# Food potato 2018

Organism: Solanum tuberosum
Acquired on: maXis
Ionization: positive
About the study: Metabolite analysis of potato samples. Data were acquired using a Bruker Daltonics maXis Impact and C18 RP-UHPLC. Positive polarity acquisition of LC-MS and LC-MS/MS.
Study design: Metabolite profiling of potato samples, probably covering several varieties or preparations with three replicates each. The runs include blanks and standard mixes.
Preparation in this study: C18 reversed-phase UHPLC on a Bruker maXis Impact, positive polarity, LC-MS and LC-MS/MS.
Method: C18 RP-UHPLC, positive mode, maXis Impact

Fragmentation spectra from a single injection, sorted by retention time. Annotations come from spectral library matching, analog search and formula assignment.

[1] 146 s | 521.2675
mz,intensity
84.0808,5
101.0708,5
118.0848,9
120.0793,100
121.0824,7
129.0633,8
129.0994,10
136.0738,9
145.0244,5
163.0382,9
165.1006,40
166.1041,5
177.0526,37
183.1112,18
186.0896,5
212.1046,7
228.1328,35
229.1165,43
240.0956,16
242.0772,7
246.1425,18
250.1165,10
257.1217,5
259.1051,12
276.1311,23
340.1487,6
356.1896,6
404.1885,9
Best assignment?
Ion C24H37N6O7+, likely [M+H]+ of C24H36N6O7; structure open.
Chance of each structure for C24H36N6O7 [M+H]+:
CC(C)C(NC(=O)C(CCC(N)=O)NC(=O)C(CCC(N)=O)NC(=O)C(N)Cc1ccccc1)C(=O)O (in silico) 23%
other 77%
Fragment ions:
m/z 84.0808 C5H10N+
m/z 101.0708 C4H9N2O+
m/z 163.0382 C9H7O3+
m/z 183.1112 C9H15N2O2+
m/z 228.1328 C10H18N3O3+
m/z 229.1165 C10H17N2O4+
m/z 242.0772 C9H12N3O5+
m/z 340.1487 C15H22N3O6+
m/z 356.1896 C15H26N5O5+
m/z 404.1885 C19H26N5O5+

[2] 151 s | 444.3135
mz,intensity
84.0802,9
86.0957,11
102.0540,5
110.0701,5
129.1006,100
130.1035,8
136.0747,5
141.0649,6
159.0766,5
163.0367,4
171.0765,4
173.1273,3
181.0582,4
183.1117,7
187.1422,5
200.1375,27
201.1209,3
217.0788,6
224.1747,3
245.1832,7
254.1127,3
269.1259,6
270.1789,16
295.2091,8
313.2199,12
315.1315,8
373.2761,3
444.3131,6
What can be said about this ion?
Ion C21H42N5O5+, likely [M+H]+ of C21H41N5O5; structure open.
Fragment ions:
m/z 84.0802 C5H10N+
m/z 86.0957 C5H12N+
m/z 102.0540 C4H8NO2+
m/z 110.0701 C5H8N3+
m/z 141.0649 C6H9N2O2+
m/z 159.0766 C6H11N2O3+
m/z 171.0765 C7H11N2O3+
m/z 183.1117 C9H15N2O2+
m/z 200.1375 C9H18N3O2+
m/z 270.1789 C13H24N3O3+
m/z 313.2199 C15H29N4O3+
m/z 444.3131 precursor

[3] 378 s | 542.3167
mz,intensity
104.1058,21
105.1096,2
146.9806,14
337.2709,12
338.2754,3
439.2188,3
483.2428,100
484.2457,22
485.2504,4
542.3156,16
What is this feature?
Ion C26H50NNaO7P+, likely [M+Na]+ of C26H50NO7P; structure open.
Fragment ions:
m/z 104.1058 C5H14NO+
m/z 146.9806 C2H5NaO4P+
m/z 483.2428 C23H41NaO7P+
m/z 542.3156 precursor

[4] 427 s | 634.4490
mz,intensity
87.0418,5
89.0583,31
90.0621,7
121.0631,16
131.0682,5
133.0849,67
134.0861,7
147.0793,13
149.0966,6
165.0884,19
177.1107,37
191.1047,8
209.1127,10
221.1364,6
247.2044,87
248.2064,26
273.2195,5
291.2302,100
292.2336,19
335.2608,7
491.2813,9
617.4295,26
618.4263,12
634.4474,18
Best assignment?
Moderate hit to Nonoxynol-9, CCCCCCCCCc1ccc(OCCOCCOCCOCCOCCOCCOCCOCCOCCO)cc1; C33H60O10 as [M+NH4]+. The formula is firmer than the structure.
Fragment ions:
m/z 89.0583 C4H9O2+
m/z 121.0631 C8H9O+
m/z 133.0849 C6H13O3+
m/z 147.0793 C10H11O+
m/z 149.0966 C10H13O+
m/z 177.1107 C8H17O4+
m/z 191.1047 C12H15O2+
m/z 221.1364 C10H21O5+
m/z 247.2044 C17H27O+
m/z 273.2195 C19H29O+
m/z 291.2302 C19H31O2+
m/z 491.2813 C24H43O10+
m/z 634.4474 precursor
